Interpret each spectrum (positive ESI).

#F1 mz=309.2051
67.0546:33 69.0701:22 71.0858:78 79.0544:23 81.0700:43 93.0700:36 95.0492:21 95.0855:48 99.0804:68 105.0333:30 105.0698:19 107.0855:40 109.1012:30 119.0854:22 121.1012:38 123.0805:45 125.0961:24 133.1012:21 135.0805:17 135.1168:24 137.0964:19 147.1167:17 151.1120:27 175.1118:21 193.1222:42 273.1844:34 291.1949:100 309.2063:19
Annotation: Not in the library, but it fragments like FA 18:3;O offset by +13.9793 = +O -H2. Ion C18H29O4+, neutral C18H28O4. The scaffold is a hypothesis. Retention 242 s.
Assigned peaks: 309.2063 C18H29O4+ precursor; 291.1949 C18H27O3+ (loss of H2O); 193.1222 C12H17O2+; 175.1118 C12H15O+; 151.1120 C10H15O+; 147.1167 C11H15+; 137.0964 C9H13O+; 135.1168 C10H15+; 135.0805 C9H11O+; 133.1012 C10H13+; 125.0961 C8H13O+; 123.0805 C8H11O+; 121.1012 C9H13+; 119.0854 C9H11+; 109.1012 C8H13+; 107.0855 C8H11+; 105.0698 C8H9+; 105.0333 C7H5O+; 99.0804 C6H11O+; 95.0855 C7H11+; 95.0492 C6H7O+; 93.0700 C7H9+; 81.0700 C6H9+; 79.0544 C6H7+; 71.0858 C5H11+; 69.0701 C5H9+; 67.0546 C5H7+

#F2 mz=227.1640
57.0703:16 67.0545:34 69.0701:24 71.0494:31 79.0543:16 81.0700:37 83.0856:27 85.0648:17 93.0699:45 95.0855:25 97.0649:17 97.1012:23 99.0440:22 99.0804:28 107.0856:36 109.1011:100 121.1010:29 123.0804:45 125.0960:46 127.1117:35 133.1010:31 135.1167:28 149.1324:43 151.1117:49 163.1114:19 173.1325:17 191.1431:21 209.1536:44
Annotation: Ion formula C13H23O3+; adduct and structure open. Retention 228 s.
Assigned peaks: 209.1536 C13H21O2+ (loss of H2O); 191.1431 C13H19O+ (loss of 2 H2O); 173.1325 C13H17+ (loss of 3 H2O); 163.1114 C11H15O+ (loss of C2H8O2); 151.1117 C10H15O+ (loss of C3H8O2); 149.1324 C11H17+ (loss of C2H6O3); 135.1167 C10H15+ (loss of C3H8O3); 133.1010 C10H13+ (loss of C3H10O3); 127.1117 C8H15O+; 125.0960 C8H13O+; 123.0804 C8H11O+; 121.1010 C9H13+; 109.1011 C8H13+; 107.0856 C8H11+; 99.0804 C6H11O+; 99.0440 C5H7O2+; 97.1012 C7H13+; 97.0649 C6H9O+; 95.0855 C7H11+; 93.0699 C7H9+; 85.0648 C5H9O+; 83.0856 C6H11+; 81.0700 C6H9+; 79.0543 C6H7+; 71.0494 C4H7O+; 69.0701 C5H9+; 67.0545 C5H7+; 57.0703 C4H9+

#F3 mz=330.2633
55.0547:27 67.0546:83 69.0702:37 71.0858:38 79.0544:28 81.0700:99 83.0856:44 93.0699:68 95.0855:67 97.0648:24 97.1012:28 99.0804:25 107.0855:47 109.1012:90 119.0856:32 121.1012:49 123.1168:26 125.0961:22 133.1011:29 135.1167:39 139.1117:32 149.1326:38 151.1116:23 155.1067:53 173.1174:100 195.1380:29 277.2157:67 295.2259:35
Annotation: C18H36NO4+; most likely C18H32O4 as [M+NH4]+. No structure assigned. Retention 239 s.
Assigned peaks: 295.2259 C18H31O3+ (loss of H2O + NH3); 277.2157 C18H29O2+ (loss of 2 H2O + NH3); 173.1174 C9H17O3+; 155.1067 C9H15O2+; 151.1116 C10H15O+; 149.1326 C11H17+; 139.1117 C9H15O+; 135.1167 C10H15+; 133.1011 C10H13+; 125.0961 C8H13O+; 123.1168 C9H15+; 121.1012 C9H13+; 119.0856 C9H11+; 109.1012 C8H13+; 107.0855 C8H11+; 99.0804 C6H11O+; 97.1012 C7H13+; 97.0648 C6H9O+; 95.0855 C7H11+; 93.0699 C7H9+; 83.0856 C6H11+; 81.0700 C6H9+; 79.0544 C6H7+; 71.0858 C5H11+; 69.0702 C5H9+; 67.0546 C5H7+; 55.0547 C4H7+

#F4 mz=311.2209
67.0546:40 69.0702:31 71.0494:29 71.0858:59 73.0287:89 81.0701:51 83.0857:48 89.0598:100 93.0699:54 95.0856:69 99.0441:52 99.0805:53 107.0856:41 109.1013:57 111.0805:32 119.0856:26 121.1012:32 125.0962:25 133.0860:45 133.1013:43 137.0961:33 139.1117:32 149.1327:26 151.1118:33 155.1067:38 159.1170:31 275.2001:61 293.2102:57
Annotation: Ion formula C18H31O4+; adduct and structure open. Retention 219 s.
Assigned peaks: 293.2102 C18H29O3+ (loss of H2O); 275.2001 C18H27O2+ (loss of 2 H2O); 159.1170 C12H15+; 155.1067 C9H15O2+; 151.1118 C10H15O+; 149.1327 C11H17+; 139.1117 C9H15O+; 137.0961 C9H13O+; 133.1013 C10H13+; 125.0962 C8H13O+; 121.1012 C9H13+; 119.0856 C9H11+; 111.0805 C7H11O+; 109.1013 C8H13+; 107.0856 C8H11+; 99.0805 C6H11O+; 99.0441 C5H7O2+; 95.0856 C7H11+; 93.0699 C7H9+; 83.0857 C6H11+; 81.0701 C6H9+; 73.0287 C3H5O2+; 71.0858 C5H11+; 71.0494 C4H7O+; 69.0702 C5H9+; 67.0546 C5H7+

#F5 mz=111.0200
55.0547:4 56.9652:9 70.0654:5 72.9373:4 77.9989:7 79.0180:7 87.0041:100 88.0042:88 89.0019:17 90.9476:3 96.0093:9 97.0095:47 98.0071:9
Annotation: No confident match or formula. Retention 254 s.

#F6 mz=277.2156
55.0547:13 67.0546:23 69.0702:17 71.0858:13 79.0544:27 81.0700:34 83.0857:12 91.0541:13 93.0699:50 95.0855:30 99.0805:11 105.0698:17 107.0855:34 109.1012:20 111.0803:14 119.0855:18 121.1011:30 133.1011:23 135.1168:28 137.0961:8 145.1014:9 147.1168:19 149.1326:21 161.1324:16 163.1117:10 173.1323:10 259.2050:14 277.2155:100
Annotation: Ion formula C18H29O2+; adduct and structure open. Retention 234 s.
Assigned peaks: 277.2155 C18H29O2+ precursor; 259.2050 C18H27O+ (loss of H2O); 173.1323 C13H17+; 163.1117 C11H15O+; 161.1324 C12H17+; 149.1326 C11H17+; 147.1168 C11H15+; 145.1014 C11H13+; 137.0961 C9H13O+; 135.1168 C10H15+; 133.1011 C10H13+; 121.1011 C9H13+; 119.0855 C9H11+; 111.0803 C7H11O+; 109.1012 C8H13+; 107.0855 C8H11+; 105.0698 C8H9+; 99.0805 C6H11O+; 95.0855 C7H11+; 93.0699 C7H9+; 91.0541 C7H7+; 83.0857 C6H11+; 81.0700 C6H9+; 79.0544 C6H7+; 71.0858 C5H11+; 69.0702 C5H9+; 67.0546 C5H7+; 55.0547 C4H7+

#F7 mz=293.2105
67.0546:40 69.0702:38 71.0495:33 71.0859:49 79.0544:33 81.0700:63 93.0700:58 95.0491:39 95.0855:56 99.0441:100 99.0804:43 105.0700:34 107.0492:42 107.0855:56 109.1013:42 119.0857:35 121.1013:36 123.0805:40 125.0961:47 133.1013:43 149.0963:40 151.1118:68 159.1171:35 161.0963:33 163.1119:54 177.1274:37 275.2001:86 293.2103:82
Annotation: Ion formula C18H29O3+; adduct and structure open. Retention 219 s.
Assigned peaks: 293.2103 C18H29O3+ precursor; 275.2001 C18H27O2+ (loss of H2O); 177.1274 C12H17O+; 163.1119 C11H15O+; 161.0963 C11H13O+; 159.1171 C12H15+; 151.1118 C10H15O+; 149.0963 C10H13O+; 133.1013 C10H13+; 125.0961 C8H13O+; 123.0805 C8H11O+; 121.1013 C9H13+; 119.0857 C9H11+; 109.1013 C8H13+; 107.0855 C8H11+; 107.0492 C7H7O+; 105.0700 C8H9+; 99.0804 C6H11O+; 99.0441 C5H7O2+; 95.0855 C7H11+; 95.0491 C6H7O+; 93.0700 C7H9+; 81.0700 C6H9+; 79.0544 C6H7+; 71.0859 C5H11+; 71.0495 C4H7O+; 69.0702 C5H9+; 67.0546 C5H7+

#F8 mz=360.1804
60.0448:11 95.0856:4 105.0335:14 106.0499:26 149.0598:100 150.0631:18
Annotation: Ion formula probably C20H26NO5+. Retention 243 s.
Assigned peaks: 149.0598 C9H9O2+; 106.0499 C3H8NO3+; 105.0335 C7H5O+; 60.0448 C2H6NO+

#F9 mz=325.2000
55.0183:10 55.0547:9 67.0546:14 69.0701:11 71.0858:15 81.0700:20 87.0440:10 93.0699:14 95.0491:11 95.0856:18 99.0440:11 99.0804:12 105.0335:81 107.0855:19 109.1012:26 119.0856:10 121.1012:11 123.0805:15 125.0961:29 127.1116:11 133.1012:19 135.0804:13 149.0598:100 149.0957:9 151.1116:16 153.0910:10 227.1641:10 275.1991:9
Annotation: Ion formula probably C18H29O5+. Retention 241 s.
Assigned peaks: 227.1641 C13H23O3+ (loss of C5H6O2); 153.0910 C9H13O2+; 151.1116 C10H15O+; 149.0957 C10H13O+; 149.0598 C9H9O2+; 135.0804 C9H11O+; 133.1012 C10H13+; 127.1116 C8H15O+; 125.0961 C8H13O+; 123.0805 C8H11O+; 121.1012 C9H13+; 119.0856 C9H11+; 109.1012 C8H13+; 107.0855 C8H11+; 105.0335 C7H5O+; 99.0804 C6H11O+; 99.0440 C5H7O2+; 95.0856 C7H11+; 95.0491 C6H7O+; 93.0699 C7H9+; 87.0440 C4H7O2+; 81.0700 C6H9+; 71.0858 C5H11+; 69.0701 C5H9+; 67.0546 C5H7+; 55.0547 C4H7+; 55.0183 C3H3O+

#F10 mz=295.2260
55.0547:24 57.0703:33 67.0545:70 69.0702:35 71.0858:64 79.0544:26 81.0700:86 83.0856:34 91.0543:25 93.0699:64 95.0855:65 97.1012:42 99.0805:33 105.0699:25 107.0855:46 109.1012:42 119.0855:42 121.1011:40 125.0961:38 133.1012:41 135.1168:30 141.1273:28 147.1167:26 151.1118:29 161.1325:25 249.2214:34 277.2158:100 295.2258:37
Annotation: Ion formula C18H31O3+; adduct and structure open. Retention 240 s.
Assigned peaks: 295.2258 C18H31O3+ precursor; 277.2158 C18H29O2+ (loss of H2O); 249.2214 C17H29O+ (loss of CH2O2); 161.1325 C12H17+; 151.1118 C10H15O+; 147.1167 C11H15+; 141.1273 C9H17O+; 135.1168 C10H15+; 133.1012 C10H13+; 125.0961 C8H13O+; 121.1011 C9H13+; 119.0855 C9H11+; 109.1012 C8H13+; 107.0855 C8H11+; 105.0699 C8H9+; 99.0805 C6H11O+; 97.1012 C7H13+; 95.0855 C7H11+; 93.0699 C7H9+; 91.0543 C7H7+; 83.0856 C6H11+; 81.0700 C6H9+; 79.0544 C6H7+; 71.0858 C5H11+; 69.0702 C5H9+; 67.0545 C5H7+; 57.0703 C4H9+; 55.0547 C4H7+

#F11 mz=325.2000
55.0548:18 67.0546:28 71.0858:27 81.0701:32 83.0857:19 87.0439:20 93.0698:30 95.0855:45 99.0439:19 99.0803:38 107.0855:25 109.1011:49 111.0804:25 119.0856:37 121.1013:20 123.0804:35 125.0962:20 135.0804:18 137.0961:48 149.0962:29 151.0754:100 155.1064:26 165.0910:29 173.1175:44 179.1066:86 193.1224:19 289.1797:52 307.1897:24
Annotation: Ion formula C18H29O5+; adduct and structure open. Retention 223 s.
Assigned peaks: 307.1897 C18H27O4+ (loss of H2O); 289.1797 C18H25O3+ (loss of 2 H2O); 193.1224 C12H17O2+; 179.1066 C11H15O2+; 173.1175 C9H17O3+; 165.0910 C10H13O2+; 155.1064 C9H15O2+; 151.0754 C9H11O2+; 149.0962 C10H13O+; 137.0961 C9H13O+; 135.0804 C9H11O+; 125.0962 C8H13O+; 123.0804 C8H11O+; 121.1013 C9H13+; 119.0856 C9H11+; 111.0804 C7H11O+; 109.1011 C8H13+; 107.0855 C8H11+; 99.0803 C6H11O+; 99.0439 C5H7O2+; 95.0855 C7H11+; 93.0698 C7H9+; 87.0439 C4H7O2+; 83.0857 C6H11+; 81.0701 C6H9+; 71.0858 C5H11+; 67.0546 C5H7+; 55.0548 C4H7+

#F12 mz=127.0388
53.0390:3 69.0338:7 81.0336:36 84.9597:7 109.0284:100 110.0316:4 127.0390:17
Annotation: Ion formula C6H7O3+; adduct and structure open. Retention 250 s.
Assigned peaks: 127.0390 C6H7O3+ precursor; 109.0284 C6H5O2+ (loss of H2O); 81.0336 C5H5O+ (loss of CH2O2); 69.0338 C4H5O+ (loss of C2H2O2)

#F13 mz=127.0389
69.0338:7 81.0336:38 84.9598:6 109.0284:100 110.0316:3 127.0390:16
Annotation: Ion formula C6H7O3+; adduct and structure open. Retention 239 s.
Assigned peaks: 127.0390 C6H7O3+ precursor; 109.0284 C6H5O2+ (loss of H2O); 81.0336 C5H5O+ (loss of CH2O2); 69.0338 C4H5O+ (loss of C2H2O2)

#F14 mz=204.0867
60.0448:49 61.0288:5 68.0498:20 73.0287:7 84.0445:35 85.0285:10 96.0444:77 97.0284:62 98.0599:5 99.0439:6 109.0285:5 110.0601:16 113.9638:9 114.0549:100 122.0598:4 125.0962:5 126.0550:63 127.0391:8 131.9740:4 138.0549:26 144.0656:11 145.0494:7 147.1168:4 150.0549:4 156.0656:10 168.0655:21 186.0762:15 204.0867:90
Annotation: Ion formula C8H14NO5+; adduct and structure open. Likely class: Organooxygen compounds. Retention 252 s.
Assigned peaks: 204.0867 C8H14NO5+ precursor; 186.0762 C8H12NO4+ (loss of H2O); 168.0655 C8H10NO3+ (loss of 2 H2O); 156.0656 C7H10NO3+ (loss of CH4O2); 145.0494 C6H9O4+ (loss of C2H5NO); 144.0656 C6H10NO3+ (loss of C2H4O2); 138.0549 C7H8NO2+ (loss of CH6O3); 127.0391 C6H7O3+ (loss of C2H7NO2); 126.0550 C6H8NO2+ (loss of C2H6O3); 114.0549 C5H8NO2+ (loss of C3H6O3); 110.0601 C6H8NO+ (loss of C2H6O4); 109.0285 C6H5O2+ (loss of C2H9NO3); 99.0439 C5H7O2+; 98.0599 C5H8NO+; 97.0284 C5H5O2+; 96.0444 C5H6NO+; 85.0285 C4H5O2+; 84.0445 C4H6NO+; 73.0287 C3H5O2+; 68.0498 C4H6N+; 61.0288 C2H5O2+; 60.0448 C2H6NO+

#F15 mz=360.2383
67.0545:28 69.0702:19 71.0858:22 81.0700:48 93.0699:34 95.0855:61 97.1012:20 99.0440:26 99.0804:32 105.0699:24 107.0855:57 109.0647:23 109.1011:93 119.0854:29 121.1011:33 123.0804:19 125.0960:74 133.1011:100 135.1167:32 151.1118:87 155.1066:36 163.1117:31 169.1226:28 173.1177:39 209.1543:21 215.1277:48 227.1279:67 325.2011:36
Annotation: Ion formula C18H34NO6+; adduct and structure open. Retention 240 s.
Assigned peaks: 325.2011 C18H29O5+ (loss of H2O + NH3); 227.1279 C12H19O4+; 215.1277 C11H19O4+; 209.1543 C13H21O2+; 173.1177 C9H17O3+; 169.1226 C10H17O2+; 163.1117 C11H15O+; 155.1066 C9H15O2+; 151.1118 C10H15O+; 135.1167 C10H15+; 133.1011 C10H13+; 125.0960 C8H13O+; 123.0804 C8H11O+; 121.1011 C9H13+; 119.0854 C9H11+; 109.1011 C8H13+; 109.0647 C7H9O+; 107.0855 C8H11+; 105.0699 C8H9+; 99.0804 C6H11O+; 99.0440 C5H7O2+; 97.1012 C7H13+; 95.0855 C7H11+; 93.0699 C7H9+; 81.0700 C6H9+; 71.0858 C5H11+; 69.0702 C5H9+; 67.0545 C5H7+

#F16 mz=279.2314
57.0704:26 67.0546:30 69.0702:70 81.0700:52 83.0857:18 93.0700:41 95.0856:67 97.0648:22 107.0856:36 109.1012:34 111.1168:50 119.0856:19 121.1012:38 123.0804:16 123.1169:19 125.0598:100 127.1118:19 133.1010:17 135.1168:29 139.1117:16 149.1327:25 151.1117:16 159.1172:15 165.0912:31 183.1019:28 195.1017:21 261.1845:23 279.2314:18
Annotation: Ion formula C18H31O2+; adduct and structure open. Retention 220 s.
Assigned peaks: 279.2314 C18H31O2+ precursor; 165.0912 C10H13O2+; 151.1117 C10H15O+; 149.1327 C11H17+; 139.1117 C9H15O+; 135.1168 C10H15+; 133.1010 C10H13+; 127.1118 C8H15O+; 125.0598 C7H9O2+; 123.1169 C9H15+; 123.0804 C8H11O+; 121.1012 C9H13+; 119.0856 C9H11+; 111.1168 C8H15+; 109.1012 C8H13+; 107.0856 C8H11+; 97.0648 C6H9O+; 95.0856 C7H11+; 93.0700 C7H9+; 83.0857 C6H11+; 81.0700 C6H9+; 69.0702 C5H9+; 67.0546 C5H7+; 57.0704 C4H9+
Possible structures for C18H30O2 [M+H]+ (probability): 3,7,10,11-tetramethyldodeca-2,6,10-trienyl acetate, CC(=O)OCC=C(C)CCC=C(C)CCC(C)=C(C)C (0.05); CCC=C(C)C(CC)OC(=O)C1C(C=C(C)C)C1(C)C (0.04); CC(C=CCC(C)CC(C)=C(C)C)=CC(=O)OC(C)C (0.03); other (0.88)

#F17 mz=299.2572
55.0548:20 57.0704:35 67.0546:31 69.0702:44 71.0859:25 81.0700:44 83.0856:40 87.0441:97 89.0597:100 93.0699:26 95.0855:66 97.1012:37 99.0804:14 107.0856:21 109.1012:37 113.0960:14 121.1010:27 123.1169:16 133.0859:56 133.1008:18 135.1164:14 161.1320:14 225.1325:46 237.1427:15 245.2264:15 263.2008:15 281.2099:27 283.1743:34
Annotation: Ion formula C18H35O3+; adduct and structure open. Retention 239 s.
Assigned peaks: 245.2264 C18H29+ (loss of 3 H2O); 161.1320 C12H17+; 135.1164 C10H15+; 133.1008 C10H13+; 123.1169 C9H15+; 121.1010 C9H13+; 113.0960 C7H13O+; 109.1012 C8H13+; 107.0856 C8H11+; 99.0804 C6H11O+; 97.1012 C7H13+; 95.0855 C7H11+; 93.0699 C7H9+; 87.0441 C4H7O2+; 83.0856 C6H11+; 81.0700 C6H9+; 71.0859 C5H11+; 69.0702 C5H9+; 67.0546 C5H7+; 57.0704 C4H9+; 55.0548 C4H7+

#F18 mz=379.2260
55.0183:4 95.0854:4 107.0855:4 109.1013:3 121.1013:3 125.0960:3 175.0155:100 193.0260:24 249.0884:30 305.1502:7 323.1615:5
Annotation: Unknown. Retention 255 s.

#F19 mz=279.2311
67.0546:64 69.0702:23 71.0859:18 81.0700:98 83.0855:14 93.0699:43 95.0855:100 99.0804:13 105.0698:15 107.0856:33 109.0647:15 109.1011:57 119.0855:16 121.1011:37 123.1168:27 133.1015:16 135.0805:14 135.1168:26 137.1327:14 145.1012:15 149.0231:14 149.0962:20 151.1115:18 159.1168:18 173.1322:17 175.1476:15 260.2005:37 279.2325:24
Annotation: Ion formula C18H31O2+; adduct and structure open. Likely class: Fatty Acyls. Retention 258 s.
Assigned peaks: 279.2325 C18H31O2+ precursor; 175.1476 C13H19+; 151.1115 C10H15O+; 149.0962 C10H13O+; 145.1012 C11H13+; 137.1327 C10H17+; 135.1168 C10H15+; 135.0805 C9H11O+; 133.1015 C10H13+; 123.1168 C9H15+; 121.1011 C9H13+; 119.0855 C9H11+; 109.1011 C8H13+; 109.0647 C7H9O+; 107.0856 C8H11+; 105.0698 C8H9+; 99.0804 C6H11O+; 95.0855 C7H11+; 93.0699 C7H9+; 83.0855 C6H11+; 81.0700 C6H9+; 71.0859 C5H11+; 69.0702 C5H9+; 67.0546 C5H7+

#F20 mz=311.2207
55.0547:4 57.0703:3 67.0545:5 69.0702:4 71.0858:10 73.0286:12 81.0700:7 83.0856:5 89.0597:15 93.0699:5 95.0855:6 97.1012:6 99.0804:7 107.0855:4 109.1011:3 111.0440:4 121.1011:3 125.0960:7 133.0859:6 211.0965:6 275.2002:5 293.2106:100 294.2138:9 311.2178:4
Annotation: Ion formula C18H31O4+; adduct and structure open. Retention 253 s.
Assigned peaks: 293.2106 C18H29O3+ (loss of H2O); 275.2002 C18H27O2+ (loss of 2 H2O); 211.0965 C11H15O4+; 125.0960 C8H13O+; 111.0440 C6H7O2+; 107.0855 C8H11+; 99.0804 C6H11O+; 97.1012 C7H13+; 95.0855 C7H11+; 93.0699 C7H9+; 83.0856 C6H11+; 81.0700 C6H9+; 73.0286 C3H5O2+; 71.0858 C5H11+; 69.0702 C5H9+; 67.0545 C5H7+

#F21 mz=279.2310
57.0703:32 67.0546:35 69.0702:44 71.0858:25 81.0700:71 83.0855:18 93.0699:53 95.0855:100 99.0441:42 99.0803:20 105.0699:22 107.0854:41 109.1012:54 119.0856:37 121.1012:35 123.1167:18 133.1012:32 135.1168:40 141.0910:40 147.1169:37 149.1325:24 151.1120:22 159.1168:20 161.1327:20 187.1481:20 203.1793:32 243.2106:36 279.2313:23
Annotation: Ion formula C18H31O2+; adduct and structure open. Likely class: Fatty Acyls. Retention 246 s.
Assigned peaks: 279.2313 C18H31O2+ precursor; 243.2106 C18H27+ (loss of 2 H2O); 203.1793 C15H23+ (loss of C3H8O2); 161.1327 C12H17+; 151.1120 C10H15O+; 149.1325 C11H17+; 147.1169 C11H15+; 141.0910 C8H13O2+; 135.1168 C10H15+; 133.1012 C10H13+; 123.1167 C9H15+; 121.1012 C9H13+; 119.0856 C9H11+; 109.1012 C8H13+; 107.0854 C8H11+; 105.0699 C8H9+; 99.0803 C6H11O+; 99.0441 C5H7O2+; 95.0855 C7H11+; 93.0699 C7H9+; 83.0855 C6H11+; 81.0700 C6H9+; 71.0858 C5H11+; 69.0702 C5H9+; 67.0546 C5H7+; 57.0703 C4H9+

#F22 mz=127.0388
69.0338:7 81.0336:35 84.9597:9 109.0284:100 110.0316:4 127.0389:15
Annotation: Ion formula C6H7O3+; adduct and structure open. Retention 228 s.
Assigned peaks: 127.0389 C6H7O3+ precursor; 109.0284 C6H5O2+ (loss of H2O); 81.0336 C5H5O+ (loss of CH2O2); 69.0338 C4H5O+ (loss of C2H2O2)

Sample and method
Source given for the study: environmental samples
Instrument: Q Exactive
Preparation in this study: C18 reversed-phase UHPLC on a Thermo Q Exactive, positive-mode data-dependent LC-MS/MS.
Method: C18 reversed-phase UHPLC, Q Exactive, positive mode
Dataset: EMP 500 Metabolomics
MassIVE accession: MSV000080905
